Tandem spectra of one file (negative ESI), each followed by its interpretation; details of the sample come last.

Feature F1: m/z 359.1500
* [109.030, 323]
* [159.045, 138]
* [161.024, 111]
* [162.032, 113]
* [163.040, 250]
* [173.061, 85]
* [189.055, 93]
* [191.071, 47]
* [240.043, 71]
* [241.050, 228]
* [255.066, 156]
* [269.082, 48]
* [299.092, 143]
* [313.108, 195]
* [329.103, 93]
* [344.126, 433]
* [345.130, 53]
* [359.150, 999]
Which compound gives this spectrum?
Formula C20H24O6, ion [M-H]-. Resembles Isolariciresinol (COc1cc(C2c3cc(O)c(OC)cc3CC(CO)C2CO)ccc1O) but not peak for peak; possibly an isomer. Collision energy 27.5.

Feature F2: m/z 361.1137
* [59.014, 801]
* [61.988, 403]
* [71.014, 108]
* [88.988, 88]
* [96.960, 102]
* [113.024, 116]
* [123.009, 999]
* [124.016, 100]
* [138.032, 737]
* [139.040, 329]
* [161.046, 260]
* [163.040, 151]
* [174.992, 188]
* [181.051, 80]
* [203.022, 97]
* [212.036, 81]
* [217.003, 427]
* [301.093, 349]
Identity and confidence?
Ion formula C15H21O10-; adduct and structure open. Collision energy 27.5.

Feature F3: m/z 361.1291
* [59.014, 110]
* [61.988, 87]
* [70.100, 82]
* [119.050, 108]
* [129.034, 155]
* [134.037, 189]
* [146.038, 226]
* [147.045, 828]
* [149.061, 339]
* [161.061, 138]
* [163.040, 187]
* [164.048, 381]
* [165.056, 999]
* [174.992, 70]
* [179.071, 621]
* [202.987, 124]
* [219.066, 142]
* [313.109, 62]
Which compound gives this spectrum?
Likely formula C19H22O7 ([M-H]-, ion C19H21O7-). Collision energy 27.5.

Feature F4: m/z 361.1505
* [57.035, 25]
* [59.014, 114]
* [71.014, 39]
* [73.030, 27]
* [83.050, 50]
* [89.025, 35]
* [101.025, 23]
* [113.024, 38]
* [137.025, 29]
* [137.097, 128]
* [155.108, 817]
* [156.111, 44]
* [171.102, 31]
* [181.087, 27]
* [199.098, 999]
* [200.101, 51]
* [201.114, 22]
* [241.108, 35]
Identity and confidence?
Likely formula C16H26O9 ([M-H]-, ion C16H25O9-). Collision energy 27.5.
Possible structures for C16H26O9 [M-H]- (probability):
- CC(=CCCC(C)CC(=O)O)C(=O)OC1OC(CO)C(O)C(O)C1O (in silico): 0.07
- CC(CC=CCC(C)C(=O)OC1OC(CO)C(O)C(O)C1O)C(=O)O (in silico): 0.03
- something else: 0.90

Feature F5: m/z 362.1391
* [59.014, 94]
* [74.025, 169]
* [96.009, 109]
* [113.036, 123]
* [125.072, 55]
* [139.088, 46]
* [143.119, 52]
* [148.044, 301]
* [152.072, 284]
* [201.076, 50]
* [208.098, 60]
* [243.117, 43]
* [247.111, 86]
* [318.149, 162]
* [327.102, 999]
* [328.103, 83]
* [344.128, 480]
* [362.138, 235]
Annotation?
Likely formula C14H25N3O6S ([M-H]-, ion C14H24N3O6S-). Likely class: Polypeptides. Collision energy 27.5.
Possible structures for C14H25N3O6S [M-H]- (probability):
- Asp-Val-Met, CSCCC(NC(=O)C(NC(=O)C(N)CC(=O)O)C(C)C)C(=O)O: 0.48
- something else: 0.52

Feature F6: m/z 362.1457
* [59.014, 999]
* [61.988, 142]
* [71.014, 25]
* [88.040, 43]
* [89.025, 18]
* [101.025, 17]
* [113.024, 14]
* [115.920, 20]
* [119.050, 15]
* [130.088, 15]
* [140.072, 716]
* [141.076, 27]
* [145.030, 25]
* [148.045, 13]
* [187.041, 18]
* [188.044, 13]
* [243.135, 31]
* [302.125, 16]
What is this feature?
Ion formula C15H24NO9-; adduct and structure open. Collision energy 27.5.

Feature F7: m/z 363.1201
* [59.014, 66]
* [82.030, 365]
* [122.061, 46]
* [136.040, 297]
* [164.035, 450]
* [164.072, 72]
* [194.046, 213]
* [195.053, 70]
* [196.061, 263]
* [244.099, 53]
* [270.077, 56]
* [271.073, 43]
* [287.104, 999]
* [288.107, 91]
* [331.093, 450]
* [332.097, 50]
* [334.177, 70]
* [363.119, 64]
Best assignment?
Likely formula C17H20N2O7 ([M-H]-, ion C17H19N2O7-). Collision energy 27.5.

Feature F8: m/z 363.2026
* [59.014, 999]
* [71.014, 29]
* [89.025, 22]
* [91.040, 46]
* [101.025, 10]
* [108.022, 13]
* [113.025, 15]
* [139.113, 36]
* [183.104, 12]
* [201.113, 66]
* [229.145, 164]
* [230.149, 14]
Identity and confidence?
Ion formula C17H31O8-; adduct and structure open. Collision energy 27.5.

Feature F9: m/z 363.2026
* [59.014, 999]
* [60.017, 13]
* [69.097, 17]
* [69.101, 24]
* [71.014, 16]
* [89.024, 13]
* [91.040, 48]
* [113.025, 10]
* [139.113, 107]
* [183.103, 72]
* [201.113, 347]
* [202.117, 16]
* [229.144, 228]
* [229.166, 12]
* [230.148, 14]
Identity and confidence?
Ion formula C17H31O8-; adduct and structure open. Collision energy 27.5.

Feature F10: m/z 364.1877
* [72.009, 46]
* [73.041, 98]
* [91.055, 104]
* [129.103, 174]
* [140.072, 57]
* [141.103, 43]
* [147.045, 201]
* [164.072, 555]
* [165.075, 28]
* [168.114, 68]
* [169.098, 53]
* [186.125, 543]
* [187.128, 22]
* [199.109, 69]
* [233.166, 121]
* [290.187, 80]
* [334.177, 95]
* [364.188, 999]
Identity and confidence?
Ion formula C18H26N3O5-; adduct and structure open. Collision energy 27.5.

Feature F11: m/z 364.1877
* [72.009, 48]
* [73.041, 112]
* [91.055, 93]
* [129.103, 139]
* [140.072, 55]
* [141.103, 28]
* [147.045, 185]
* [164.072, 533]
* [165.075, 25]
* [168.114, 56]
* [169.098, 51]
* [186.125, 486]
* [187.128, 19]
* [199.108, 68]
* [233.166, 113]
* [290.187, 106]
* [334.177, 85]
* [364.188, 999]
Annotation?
Ion formula C18H26N3O5-; adduct and structure open. Collision energy 27.5.

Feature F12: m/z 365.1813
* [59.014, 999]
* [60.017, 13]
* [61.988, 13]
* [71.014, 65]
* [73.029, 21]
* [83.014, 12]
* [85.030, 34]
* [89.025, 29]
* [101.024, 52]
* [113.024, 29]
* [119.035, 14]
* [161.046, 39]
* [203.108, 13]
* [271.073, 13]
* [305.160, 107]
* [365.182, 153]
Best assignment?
Ion formula C16H29O9-; adduct and structure open. Likely class: Fatty Acyls. Collision energy 27.5.

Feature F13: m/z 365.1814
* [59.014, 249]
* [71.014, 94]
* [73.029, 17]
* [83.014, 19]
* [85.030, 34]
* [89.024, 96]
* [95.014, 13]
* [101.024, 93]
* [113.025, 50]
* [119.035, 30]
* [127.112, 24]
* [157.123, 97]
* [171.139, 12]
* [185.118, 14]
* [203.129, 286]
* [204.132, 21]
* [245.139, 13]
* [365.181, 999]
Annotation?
Ion formula C16H29O9-; adduct and structure open. Collision energy 27.5.

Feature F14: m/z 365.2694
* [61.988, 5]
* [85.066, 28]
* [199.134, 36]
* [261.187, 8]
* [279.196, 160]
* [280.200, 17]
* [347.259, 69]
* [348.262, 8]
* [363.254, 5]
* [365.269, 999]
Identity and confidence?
Ion formula C22H37O4-; adduct and structure open. Collision energy 27.5.

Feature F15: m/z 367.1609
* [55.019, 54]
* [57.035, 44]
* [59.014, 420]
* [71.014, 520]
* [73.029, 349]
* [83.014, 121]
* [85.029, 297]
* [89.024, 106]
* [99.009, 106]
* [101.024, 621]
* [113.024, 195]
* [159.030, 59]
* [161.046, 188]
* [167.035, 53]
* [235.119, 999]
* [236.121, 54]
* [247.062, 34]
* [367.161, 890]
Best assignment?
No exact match. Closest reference: 1-Octen-3-yl primeveroside, C=CC(CCCCC)OC1OC(COC2OCC(O)C(O)C2O)C(O)C(O)C1O ([M-H]- 421.2079), shifted by -54.0470 (-C4H6). That gives C15H28O10 ([M-H]-). Collision energy 27.5.

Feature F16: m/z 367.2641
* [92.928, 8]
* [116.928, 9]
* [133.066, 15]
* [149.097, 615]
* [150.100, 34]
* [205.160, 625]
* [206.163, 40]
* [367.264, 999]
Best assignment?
Likely formula C25H36O2 ([M-H]-, ion C25H35O2-). Likely class: Benzene and substituted derivatives. Collision energy 27.5.
Possible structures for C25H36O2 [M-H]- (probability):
- CC(C)(C)CC(C)(C)c1ccc(O)c(Cc2cc(C(C)(C)C)ccc2O)c1 (in silico): 0.18
- CC(C)(C)c1cc(Cc2cccc(C(C)(C)C)c2O)c(O)c(C(C)(C)C)c1: 0.04
- CC(C)(C)c1ccc(O)c(Cc2cc(C(C)(C)C)cc(C(C)(C)C)c2O)c1 (in silico): 0.03
- something else: 0.75

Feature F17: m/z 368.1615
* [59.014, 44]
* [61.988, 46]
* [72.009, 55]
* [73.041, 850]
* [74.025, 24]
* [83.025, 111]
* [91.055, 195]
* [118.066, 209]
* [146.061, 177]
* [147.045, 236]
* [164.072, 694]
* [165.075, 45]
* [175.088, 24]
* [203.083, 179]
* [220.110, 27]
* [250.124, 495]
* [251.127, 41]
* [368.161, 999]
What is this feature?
Ion formula C20H22N3O4-; adduct and structure open. Likely class: Carboxylic acids and derivatives. Collision energy 27.5.

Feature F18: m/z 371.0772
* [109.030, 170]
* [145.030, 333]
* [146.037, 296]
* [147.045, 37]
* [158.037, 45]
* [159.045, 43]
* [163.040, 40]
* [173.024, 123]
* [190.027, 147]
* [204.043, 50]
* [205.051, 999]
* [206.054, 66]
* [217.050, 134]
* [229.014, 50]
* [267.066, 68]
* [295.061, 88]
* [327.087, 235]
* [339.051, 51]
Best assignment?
Likely formula C19H16O8 ([M-H]-, ion C19H15O8-). Collision energy 27.5.
Possible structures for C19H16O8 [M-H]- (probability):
- COC(=O)C1OC(=O)C(=Cc2ccc(O)c(O)c2)C1c1ccc(O)c(O)c1: 0.07
- COC(=O)C1C(=Cc2ccc(O)c(O)c2)C(=O)OC1c1ccc(O)c(O)c1 (in silico): 0.07
- something else: 0.86

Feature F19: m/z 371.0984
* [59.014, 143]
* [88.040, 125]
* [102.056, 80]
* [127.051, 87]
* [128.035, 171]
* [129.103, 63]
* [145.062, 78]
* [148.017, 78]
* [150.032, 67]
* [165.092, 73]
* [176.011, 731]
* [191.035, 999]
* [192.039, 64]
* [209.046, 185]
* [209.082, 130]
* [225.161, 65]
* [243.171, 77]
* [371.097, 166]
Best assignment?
Likely formula C16H20O10 ([M-H]-, ion C16H19O10-). Likely class: Cinnamic acids and derivatives. Collision energy 27.5.

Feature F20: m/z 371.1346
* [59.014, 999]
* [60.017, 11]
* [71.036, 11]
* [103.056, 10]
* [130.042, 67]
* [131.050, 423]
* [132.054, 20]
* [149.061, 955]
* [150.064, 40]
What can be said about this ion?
Ion formula C17H23O9-; adduct and structure open. Collision energy 27.5.
Possible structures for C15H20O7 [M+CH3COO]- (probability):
- OCC=Cc1ccc(OC2OC(CO)C(O)C(O)C2O)cc1: 0.25
- something else: 0.75

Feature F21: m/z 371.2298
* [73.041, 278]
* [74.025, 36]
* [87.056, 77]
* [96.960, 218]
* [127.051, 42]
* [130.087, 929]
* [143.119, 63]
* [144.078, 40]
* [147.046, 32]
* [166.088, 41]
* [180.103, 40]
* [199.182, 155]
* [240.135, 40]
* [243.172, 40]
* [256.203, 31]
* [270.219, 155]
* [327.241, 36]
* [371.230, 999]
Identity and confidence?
Likely formula C17H32N4O5 ([M-H]-, ion C17H31N4O5-). Collision energy 27.5.

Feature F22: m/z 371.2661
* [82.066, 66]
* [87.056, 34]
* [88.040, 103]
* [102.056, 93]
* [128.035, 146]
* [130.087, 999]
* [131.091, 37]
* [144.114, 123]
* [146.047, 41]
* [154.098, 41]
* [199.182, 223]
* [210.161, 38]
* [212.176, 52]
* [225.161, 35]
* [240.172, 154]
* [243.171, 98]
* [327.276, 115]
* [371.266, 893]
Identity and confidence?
Likely formula C18H36N4O4 ([M-H]-, ion C18H35N4O4-). Collision energy 27.5.

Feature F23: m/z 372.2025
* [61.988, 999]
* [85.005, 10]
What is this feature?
Ion formula C18H30NO7-; adduct and structure open. Collision energy 27.5.

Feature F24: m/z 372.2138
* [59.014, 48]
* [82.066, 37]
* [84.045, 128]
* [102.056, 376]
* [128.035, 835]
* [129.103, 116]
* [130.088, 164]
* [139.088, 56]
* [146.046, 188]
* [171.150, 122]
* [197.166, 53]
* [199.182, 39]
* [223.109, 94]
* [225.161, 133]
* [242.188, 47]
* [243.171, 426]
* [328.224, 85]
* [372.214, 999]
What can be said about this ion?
Ion formula C17H30N3O6-; adduct and structure open. Collision energy 27.5.

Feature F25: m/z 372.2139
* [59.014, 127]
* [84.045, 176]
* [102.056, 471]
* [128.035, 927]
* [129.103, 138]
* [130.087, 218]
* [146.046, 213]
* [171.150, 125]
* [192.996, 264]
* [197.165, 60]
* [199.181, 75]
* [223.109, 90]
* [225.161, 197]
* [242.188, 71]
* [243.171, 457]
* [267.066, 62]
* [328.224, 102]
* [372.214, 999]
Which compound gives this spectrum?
Ion formula C17H30N3O6-; adduct and structure open. Collision energy 27.5.

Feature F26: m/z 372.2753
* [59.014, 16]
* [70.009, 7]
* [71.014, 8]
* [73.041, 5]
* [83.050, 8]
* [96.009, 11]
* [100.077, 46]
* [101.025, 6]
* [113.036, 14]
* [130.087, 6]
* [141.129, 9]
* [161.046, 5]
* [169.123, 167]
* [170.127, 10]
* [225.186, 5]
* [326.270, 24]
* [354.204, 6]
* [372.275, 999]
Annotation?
Tentative composition C20H38NO5-. Collision energy 27.5.

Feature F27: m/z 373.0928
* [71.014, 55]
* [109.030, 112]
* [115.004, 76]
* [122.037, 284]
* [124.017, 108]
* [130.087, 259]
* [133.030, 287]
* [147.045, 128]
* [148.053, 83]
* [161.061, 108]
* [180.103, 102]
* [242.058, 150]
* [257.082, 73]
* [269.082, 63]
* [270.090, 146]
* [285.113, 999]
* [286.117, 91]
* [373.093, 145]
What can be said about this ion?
Likely formula C19H18O8 ([M-H]-, ion C19H17O8-). Collision energy 27.5.
Possible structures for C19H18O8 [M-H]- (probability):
- COc1cc(C2C(C(=O)O)C(C(=O)O)C2c2ccc(O)c(O)c2)ccc1O (in silico): 0.12
- COc1cc(C2CC3(C(=O)O)CC(C=CC(=O)O)=CC(O)=C3O2)ccc1O: 0.04
- something else: 0.84

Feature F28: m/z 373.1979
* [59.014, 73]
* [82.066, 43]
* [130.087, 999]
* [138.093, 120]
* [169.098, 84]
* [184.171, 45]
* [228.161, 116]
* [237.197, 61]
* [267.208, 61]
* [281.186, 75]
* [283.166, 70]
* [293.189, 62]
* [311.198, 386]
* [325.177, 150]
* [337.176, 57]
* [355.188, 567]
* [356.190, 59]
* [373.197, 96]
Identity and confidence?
Likely formula C17H30N2O7 ([M-H]-, ion C17H29N2O7-). Likely class: Carboxylic acids and derivatives. Collision energy 27.5.
Possible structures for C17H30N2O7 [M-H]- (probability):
- CC(C)CC(NC(=O)C(CC(C)C)NC(CCC(=O)O)C(=O)O)C(=O)O (in silico): 0.13
- something else: 0.87

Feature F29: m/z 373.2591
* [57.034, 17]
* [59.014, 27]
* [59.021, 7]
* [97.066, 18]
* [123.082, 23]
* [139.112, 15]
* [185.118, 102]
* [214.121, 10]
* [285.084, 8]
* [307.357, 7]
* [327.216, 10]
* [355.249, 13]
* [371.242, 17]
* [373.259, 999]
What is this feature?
Likely formula C20H38O6 ([M-H]-, ion C20H37O6-). Collision energy 27.5.

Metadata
Source given for the study: Pinellia ternata
MS platform: Q Exactive
Title: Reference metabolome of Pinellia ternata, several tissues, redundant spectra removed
